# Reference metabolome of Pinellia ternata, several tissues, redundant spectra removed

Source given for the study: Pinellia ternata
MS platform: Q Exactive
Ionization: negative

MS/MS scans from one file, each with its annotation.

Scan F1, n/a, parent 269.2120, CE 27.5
57.034:5% = C3H5O-,59.014:21% = C2H3O2-,61.988:2%,71.014:3% = C3H3O2- (C13H26O lost),92.928:1%,94.925:1%,111.033:1%,118.967:1%,152.011:4%,186.956:3%,197.191:10% = C13H25O- (C3H4O2 lost),223.207:27% = C15H27O- (CH2O2 lost),225.221:2%,251.201:3% = C16H27O2- (H2O lost),269.212:100% = C16H29O3- precursor
ID: Ion formula C16H29O3-; adduct and structure open.

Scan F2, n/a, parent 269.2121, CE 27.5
51.024:1% = C4H3-,58.022:1%,59.014:1% = C2H3O2-,61.988:2%,89.024:1% = C3H5O3- (C13H24 lost),99.081:1%,127.113:2% = C8H15O- (C8H14O2 lost),144.871:1%,150.933:1%,152.012:2%,155.108:2% = C9H15O2- (C7H14O lost),171.103:9% = C9H15O3- (C7H14 lost),186.955:3%,193.115:1%,251.202:11% = C16H27O2- (H2O lost),269.212:100% = C16H29O3- precursor
ID: Ion formula C16H29O3-; adduct and structure open. Class: Fatty Acyls.

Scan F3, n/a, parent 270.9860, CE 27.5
59.014:2% = C2H3O2-,71.014:14% = C3H3O2- (C3H5O8P lost),72.993:7%,78.959:45% = O3P- (C6H8O7 lost),96.970:100% = H2O4P- (C6H6O6 lost),99.009:11% = C4H3O3- (C2H5O7P lost),108.022:3%,109.030:4%,112.988:3%,115.004:3%,124.988:4%,133.014:6%,135.030:3%,142.999:41%,170.970:3%,172.968:4%,173.009:18% = C6H5O6- (H3PO4 lost),242.059:2%
ID: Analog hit: 6-phosphogluconic acid | O=C(O)C(O)C(O)C(O)C(O)COP(=O)(O)O | [M-H]- | delta -4.0313 | -H4. Likely C6H9O10P, observed as [M-H]-. The link is tentative.

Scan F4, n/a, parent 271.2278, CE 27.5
84.021:1%,197.191:1%,221.190:1%,223.207:4% = C15H27O- (CH4O2 lost),225.222:57% = C15H29O- (CH2O2 lost),226.226:3%,253.218:1%,271.228:100% = C16H31O3- precursor
ID: Ion formula C16H31O3-; adduct and structure open. Class: Fatty Acyls.

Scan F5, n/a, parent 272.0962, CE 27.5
79.957:28%,80.965:11% = HO3S- (C12H17NO lost),94.981:1%,106.981:11% = C2H3O3S- (C10H15NO lost),121.992:2% = C2H4NO3S- (C10H14O lost),124.007:6% = C2H6NO3S- (C10H12O lost),164.108:1% = C10H14NO- (C2H4O3S lost),204.034:25% = C7H10NO4S- (C5H8 lost),205.037:1%,242.049:1%,272.096:100% = C12H18NO4S- precursor
ID: Ion C12H18NO4S-, likely [M-H]- of C12H19NO4S; structure open.

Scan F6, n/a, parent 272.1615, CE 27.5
55.019:8% = C3H3O-,59.014:7% = C2H3O2-,73.029:2%,75.009:10% = C2H3O3- (C10H19N3O lost),82.066:2%,87.056:10% = C3H7N2O- (C9H15NO3 lost),88.040:100% = C3H6NO2- (C9H16N2O2 lost),97.041:4% = C4H5N2O- (C8H17NO3 lost),99.009:2%,115.004:7% = C4H3O4- (C8H19N3 lost),129.019:2%,142.999:3%,153.104:3%,155.119:5% = C8H15N2O- (C4H7NO3 lost),157.135:7% = C8H17N2O- (C4H5NO3 lost),183.114:18% = C9H15N2O2- (C3H7NO2 lost),228.171:5% = C11H22N3O2- (CO2 lost),272.161:57% = C12H22N3O4- precursor
ID: Ion C12H22N3O4-, likely [M-H]- of C12H23N3O4; structure open.

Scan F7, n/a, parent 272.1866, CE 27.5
59.014:4% = C2H3O2-,71.014:1% = C3H3O2-,71.050:4% = C4H7O-,87.056:2%,88.040:1% = C3H6NO2- (C11H20O2 lost),97.066:2% = C6H9O- (C8H17NO3 lost),100.077:3% = C5H10NO- (C9H16O3 lost),109.030:2% = C6H5O2- (C8H21NO2 lost),110.033:2%,115.040:2% = C5H7O3- (C9H19NO lost),153.092:2% = C9H13O2- (C5H13NO2 lost),171.103:1% = C9H15O3- (C5H11NO lost),196.145:1%,198.150:5% = C11H20NO2- (C3H6O2 lost),254.176:2% = C14H24NO3- (H2O lost),270.171:1%,272.187:100% = C14H26NO4- precursor
ID: Ion formula C14H26NO4-; adduct and structure open.

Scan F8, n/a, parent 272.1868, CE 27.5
59.014:1% = C2H3O2-,73.029:2% = C3H5O2- (C11H21NO2 lost),83.074:1%,167.144:2% = C11H19O- (C3H7NO3 lost),193.076:1%,197.119:1% = C11H17O3- (C3H9NO lost),201.034:1%,236.165:2% = C14H22NO2- (2 H2O lost),253.144:1%,254.176:5% = C14H24NO3- (H2O lost),272.187:100% = C14H26NO4- precursor
ID: Ion C14H26NO4-, likely [M-H]- of C14H27NO4; structure open.
Candidates for C14H27NO4 [M-H]-, with the chance of each: O=C(O)CCCCCCCCCCC(=O)NCCO, p=21%; not listed, p=79%

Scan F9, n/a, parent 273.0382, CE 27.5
78.959:82% = O3P- (C7H14O6 lost),88.988:1%,96.960:3%,96.970:7% = H2O4P- (C7H12O5 lost),98.956:2%,110.985:57% = CH4O4P- (C6H10O5 lost),127.051:1%,128.035:2%,131.082:2%,145.061:1%,146.046:1%,241.012:17% = C6H10O8P- (CH4O lost),273.038:100% = C7H14O9P- precursor
ID: Ion C7H14O9P-, likely [M-H]- of C7H15O9P; structure open.
Candidates for C7H15O9P [M-H]-, with the chance of each: COP(=O)(O)OC1C(O)C(O)C(O)C(O)C1O, p=47%; COP(=O)(O)OC1OC(CO)C(O)C(O)C1O, p=13%; COP(=O)(O)OCC1OC(O)C(O)C(O)C1O, p=4%; not listed, p=36%

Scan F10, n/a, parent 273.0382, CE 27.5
78.959:82% = O3P- (C7H14O6 lost),88.988:1%,96.960:3%,96.970:7% = H2O4P- (C7H12O5 lost),98.956:2%,110.985:57% = CH4O4P- (C6H10O5 lost),127.051:1%,128.035:2%,131.082:2%,145.061:1%,146.046:1%,241.012:17% = C6H10O8P- (CH4O lost),273.038:100% = C7H14O9P- precursor
ID: Ion C7H14O9P-, likely [M-H]- of C7H15O9P; structure open.
Candidates for C7H15O9P [M-H]-, with the chance of each: COP(=O)(O)OC1C(O)C(O)C(O)C(O)C1O, p=47%; COP(=O)(O)OC1OC(CO)C(O)C(O)C1O, p=13%; COP(=O)(O)OCC1OC(O)C(O)C(O)C1O, p=4%; not listed, p=36%

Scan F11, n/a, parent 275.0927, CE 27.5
130.042:1%,146.037:1%,151.077:1%,158.037:3%,159.045:5% = C10H7O2- (C5H8O3 lost),172.053:13% = C11H8O2-•,173.061:7% = C11H9O2- (C4H6O3 lost),187.042:3%,187.076:100% = C12H11O2- (C3H4O3 lost),188.080:4%,201.056:11% = C12H9O3- (C3H6O2 lost),202.063:17% = C12H10O3-•,204.043:1%,213.092:3%,216.079:1%,231.103:22% = C14H15O3- (CO2 lost),232.106:1%,275.093:6% = C15H15O5- precursor
ID: Ion formula C15H15O5-; adduct and structure open.

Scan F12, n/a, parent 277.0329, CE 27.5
71.014:1%,78.959:44% = O3P- (C6H14O7 lost),96.970:100% = H2O4P- (C6H12O6 lost),178.961:2%,258.927:1%
ID: Ion C6H14O10P-, likely [M-H]- of C6H15O10P; structure open. Class: Organic phosphoric acids and derivatives.
Candidates, with the chance of each: O=P(O)(O)OC(O)C(O)C(O)C(O)C(O)CO as [M-H]-, p=29%; Xylitol 5-phosphate, O=P(O)(O)OCC(O)C(O)C(O)CO as [M+HCOO]-, p=16%; O=P(O)(O)OCC(O)C(O)C(O)C(O)C(O)O as [M-H]- (in silico), p=3%; not listed, p=52%

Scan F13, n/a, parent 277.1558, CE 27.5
59.014:6% = C2H3O2-,82.066:2%,91.055:11% = C7H7- (C8H14N2O3 lost),112.077:6% = C6H10NO- (C9H11NO2 lost),120.997:2%,121.030:4% = C7H5O2- (C8H16N2O lost),129.103:71% = C6H13N2O- (C9H8O2 lost),130.088:6% = C6H12NO2- (C9H9NO lost),134.038:2%,136.017:3%,147.045:22% = C9H7O2- (C6H14N2O lost),152.917:7%,162.068:3%,164.071:19% = C9H10NO2- (C6H11NO lost),194.928:8%,209.045:3%,233.166:3% = C14H21N2O- (CO2 lost),277.156:100% = C15H21N2O3- precursor
ID: Ion formula C15H21N2O3-; adduct and structure open. Class: Carboxylic acids and derivatives.

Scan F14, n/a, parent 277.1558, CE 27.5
56.071:3%,59.014:4% = C2H3O2-,72.009:4% = C2H2NO2-,73.001:3%,91.055:10% = C7H7- (C8H14N2O3 lost),96.960:8%,121.029:4% = C7H5O2- (C8H16N2O lost),129.104:59% = C6H13N2O- (C9H8O2 lost),138.971:8%,144.873:4%,147.045:21% = C9H7O2- (C6H14N2O lost),153.973:3%,164.071:16% = C9H10NO2- (C6H11NO lost),167.035:3%,194.929:5%,197.046:5%,225.815:3%,277.156:100% = C15H21N2O3- precursor
ID: Ion formula C15H21N2O3-; adduct and structure open.

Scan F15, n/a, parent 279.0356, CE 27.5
59.014:3%,71.014:2%,72.993:4%,75.009:9% = C2H3O3-,96.970:1%,105.019:100% = C3H5O4- (C6H6O6 lost),106.023:1%,115.004:2%,133.014:3%,135.030:8% = C4H7O5- (C5H4O5 lost),142.999:8% = C5H3O5- (C4H8O5 lost),173.009:2%
ID: Ion C9H11O10-, likely [M-H]- of C9H12O10; structure open.
Candidates for C9H12O10 [M-H]-, with the chance of each: O=C(O)COC(=O)COCOCC(=O)OCC(=O)O, p=16%; O=C(O)COCC(=O)OCOC(=O)COCC(=O)O, p=11%; CC(=O)C(O)(C(=O)OC(=O)C(O)CO)C(O)C(=O)O, p=10%; not listed, p=63%

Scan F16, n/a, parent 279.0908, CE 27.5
59.014:4% = C2H3O2-,72.004:9%,74.025:6%,87.009:29% = C3H3O3- (C8H16O3S lost),90.986:100% = C2H3O2S- (C9H16O4 lost),96.960:13% = HO4S- (C11H18O2 lost),121.029:10% = C7H5O2- (C4H14O4S lost),129.074:93% = C7H13S- (C4H6O6 lost),135.012:7% = C4H7O3S- (C7H12O3 lost),147.085:92% = C7H15OS- (C4H4O5 lost),173.064:23% = C8H13O2S- (C3H6O4 lost),179.002:36% = C5H7O5S- (C6H12O lost),191.075:24% = C8H15O3S- (C3H4O3 lost),217.090:29% = C10H17O3S- (CH2O3 lost),222.077:6%,235.100:13% = C10H19O4S- (CO2 lost),261.081:12% = C11H17O5S- (H2O lost),279.091:43% = C11H19O6S- precursor
ID: Ion C11H19O6S-, likely [M-H]- of C11H20O6S; structure open.
Candidates for C11H20O6S [M-H]-, with the chance of each: CCCCCC(O)C(SCC(O)C(=O)O)C(=O)O (in silico), p=12%; not listed, p=88%

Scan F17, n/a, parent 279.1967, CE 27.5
59.014:1% = C2H3O2-,78.958:1%,96.960:2%,125.097:4% = C8H13O- (C9H14O2 lost),134.895:1%,139.113:2% = C9H15O- (C8H12O2 lost),177.165:4% = C13H21- (C4H6O3 lost),215.182:1%,233.191:2% = C16H25O- (CH2O2 lost),243.792:1%,254.158:1%,279.196:100% = C17H27O3- precursor
ID: Ion formula C17H27O3-; adduct and structure open.

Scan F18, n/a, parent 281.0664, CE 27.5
59.014:12% = C2H3O2-,71.014:2%,109.030:2%,133.030:25% = C8H5O2- (C5H8O5 lost),134.038:8%,135.045:98% = C8H7O2- (C5H6O5 lost),136.048:3%,137.024:3%,148.053:3%,149.061:18% = C9H9O2- (C4H4O5 lost),161.024:68% = C9H5O3- (C4H8O4 lost),162.028:3%,177.056:27% = C10H9O3- (C3H4O4 lost),179.035:100% = C9H7O4- (C4H6O3 lost),180.038:3%,203.035:3%,221.045:39% = C11H9O5- (C2H4O2 lost),281.066:27% = C13H13O7- precursor
ID: Ion formula C13H13O7-; adduct and structure open. Class: Cinnamic acids and derivatives.

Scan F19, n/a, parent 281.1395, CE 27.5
57.034:13% = C3H5O-,59.014:21% = C2H3O2-,73.029:100% = C3H5O2-,81.034:10% = C5H5O-,83.050:8% = C5H7O- (C10H14O4 lost),95.050:7% = C6H7O- (C9H14O4 lost),113.061:7% = C6H9O2- (C9H12O3 lost),125.061:10% = C7H9O2- (C8H12O3 lost),161.097:8% = C11H13O- (C4H8O4 lost),163.113:7% = C11H15O- (C4H6O4 lost),187.113:34% = C13H15O- (C2H6O4 lost),205.123:14% = C13H17O2- (C2H4O3 lost),207.103:27% = C12H15O3- (C3H6O2 lost),219.138:8% = C14H19O2- (CH2O3 lost),231.102:5%,249.113:7%,263.130:9% = C15H19O4- (H2O lost),281.140:13% = C15H21O5- precursor
ID: Ion formula C15H21O5-; adduct and structure open.

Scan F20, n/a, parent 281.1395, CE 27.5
57.034:5% = C3H5O-,59.014:32% = C2H3O2-,70.939:3%,119.087:5% = C9H11- (C6H10O5 lost),137.097:35% = C9H13O- (C6H8O4 lost),177.129:7% = C12H17O- (C3H4O4 lost),219.847:3%,221.119:7% = C13H17O3- (C2H4O2 lost),221.842:5%,239.129:100% = C13H19O4- (C2H2O lost),240.132:7%,281.139:7% = C15H21O5- precursor
ID: Ion C15H21O5-, likely [M-H]- of C15H22O5; structure open.

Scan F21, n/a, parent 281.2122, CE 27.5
59.014:1% = C2H3O2-,125.025:1% = C6H5O3- (C11H24 lost),126.032:2% = C6H6O3-•,158.022:1%,209.191:1% = C14H25O- (C3H4O2 lost),219.212:3% = C16H27- (CH2O3 lost),253.217:1% = C16H29O2- (CO lost),281.212:100% = C17H29O3- precursor
ID: Ion C17H29O3-, likely [M-H]- of C17H30O3; structure open.
Candidates for C17H30O3 [M-H]-, with the chance of each: CCCCCCCCCCCCC1=C(O)C(C)OC1=O (in silico), p=17%; not listed, p=83%

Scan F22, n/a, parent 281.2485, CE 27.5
57.034:2%,59.014:1%,69.035:1%,71.014:17% = C3H3O2-,72.022:55%,73.025:1%,73.029:3% = C3H5O2-,87.045:1%,96.960:1%,98.037:3%,180.859:2%,237.222:5% = C16H29O- (C2H4O lost),239.238:1%,251.239:1%,253.254:2%,263.238:31% = C18H31O- (H2O lost),264.242:2%,281.249:100% = C18H33O2- precursor
ID: Ion C18H33O2-, likely [M-H]- of C18H34O2; structure open. Class: Fatty Acyls.

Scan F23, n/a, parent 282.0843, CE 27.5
82.041:1% = C3H4N3-,107.036:4% = C4H3N4- (C6H9NO5 lost),108.020:9% = C4H2N3O- (C6H10N2O4 lost),126.031:4% = C4H4N3O2- (C6H8N2O3 lost),130.087:2%,133.016:28%,150.042:100% = C5H4N5O- from *n1cnc2c(=O)nc(N)[nH]c21,151.046:2%,282.084:30% = C10H12N5O5- precursor
ID: Putatively Guanosine (C10H13N5O5, [M-H]-): Nc1nc(=O)c2ncn(C3OC(CO)C(O)C3O)c2[nH]1 No standard was run, so an isomer is possible. (Purine nucleosides)

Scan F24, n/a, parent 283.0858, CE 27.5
59.014:14% = C2H3O2-,96.960:100% = HO4S- (C10H18O3 lost),157.123:2%,185.082:1%,203.129:6% = C10H19O4- (SO3 lost),283.086:25% = C10H19O7S- precursor
ID: Ion formula C10H19O7S-; adduct and structure open.

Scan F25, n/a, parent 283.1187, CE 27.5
59.014:19% = C2H3O2-,60.993:2%,79.055:100% = C6H7-,91.056:2%,95.050:7% = C6H7O- (C8H12O5 lost),97.066:59% = C6H9O- (C8H10O5 lost),107.050:2%,109.066:2%,125.061:2%,141.056:25% = C7H9O3- (C7H10O3 lost),161.097:3%,179.108:2%,201.026:2%,221.117:5%,223.097:10% = C12H15O4- (C2H4O2 lost),239.129:6% = C13H19O4- (CO2 lost),265.108:3%,283.119:31% = C14H19O6- precursor
ID: Ion formula C14H19O6-; adduct and structure open.

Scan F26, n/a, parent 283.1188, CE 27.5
57.034:7% = C3H5O-,59.014:70% = C2H3O2-,69.035:8% = C4H5O-,79.055:62% = C6H7-,95.050:12% = C6H7O- (C8H12O5 lost),97.029:10% = C5H5O2- (C9H14O4 lost),97.066:36% = C6H9O- (C8H10O5 lost),107.051:6% = C7H7O- (C7H12O5 lost),109.066:7% = C7H9O- (C7H10O5 lost),123.045:8% = C7H7O2- (C7H12O4 lost),125.061:9% = C7H9O2- (C7H10O4 lost),127.077:5% = C7H11O2- (C7H8O4 lost),141.056:15% = C7H9O3- (C7H10O3 lost),177.130:5% = C12H17O- (C2H2O5 lost),185.082:7% = C9H13O4- (C5H6O2 lost),239.129:8% = C13H19O4- (CO2 lost),241.144:6%,283.119:100% = C14H19O6- precursor
ID: Ion formula C14H19O6-; adduct and structure open.

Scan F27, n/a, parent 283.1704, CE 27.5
71.068:1%,107.050:95% = C7H7O- (C12H16O lost),108.054:3%,163.113:97% = C11H15O- (C8H8O lost),164.116:4%,283.170:100% = C19H23O2- precursor
ID: Ion C19H23O2-, likely [M-H]- of C19H24O2; structure open. Class: Benzene and substituted derivatives.
Candidates for C19H24O2 [M-H]-, with the chance of each: Cc1ccc(O)c(Cc2cc(C)cc(C(C)(C)C)c2O)c1, p=47%; not listed, p=53%

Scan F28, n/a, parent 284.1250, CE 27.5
59.014:30% = C2H3O2-,78.959:10%,83.061:11% = C4H7N2-,96.970:9%,105.019:25% = C3H5O4- (C9H13N3O lost),113.072:62% = C5H9N2O- (C7H9NO4 lost),114.020:9% = C4H4NO3- (C8H14N2O2 lost),114.056:20% = C5H8NO2- (C7H10N2O3 lost),127.051:21% = C5H7N2O2- (C7H11NO3 lost),141.999:43%,180.114:89% = C9H14N3O- (C3H4O4 lost),184.010:15%,187.108:14% = C8H15N2O3- (C4H3NO2 lost),198.125:79% = C9H16N3O2- (C3H2O3 lost),202.027:14%,224.105:11% = C10H14N3O3- (C2H4O2 lost),266.114:47% = C12H16N3O4- (H2O lost),284.126:100% = C12H18N3O5- precursor
ID: Ion formula C12H18N3O5-; adduct and structure open.

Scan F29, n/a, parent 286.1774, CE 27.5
59.014:14% = C2H3O2-,61.988:5%,73.041:15% = C2H5N2O-,116.072:44% = C5H10NO2- (C8H14N2O2 lost),125.072:7% = C6H9N2O- (C7H15NO3 lost),125.873:5%,127.870:13%,130.087:66% = C6H12NO2- (C7H12N2O2 lost),143.119:18% = C7H15N2O- (C6H9NO3 lost),154.894:5%,155.083:14% = C7H11N2O2- (C6H13NO2 lost),169.098:15% = C8H13N2O2- (C5H11NO2 lost),185.166:36% = C10H21N2O- (C3H3NO3 lost),198.883:6%,213.918:5%,242.188:19% = C12H24N3O2- (CO2 lost),286.177:100% = C13H24N3O4- precursor
ID: Ion C13H24N3O4-, likely [M-H]- of C13H25N3O4; structure open.
Candidates for C13H25N3O4 [M-H]-, with the chance of each: Gly-Val-Leu, CC(C)CC(NC(=O)C(NC(=O)CN)C(C)C)C(=O)O, p=5%; Gly-Val-Ile, CCC(C)C(NC(=O)C(NC(=O)CN)C(C)C)C(=O)O, p=5%; not listed, p=90%
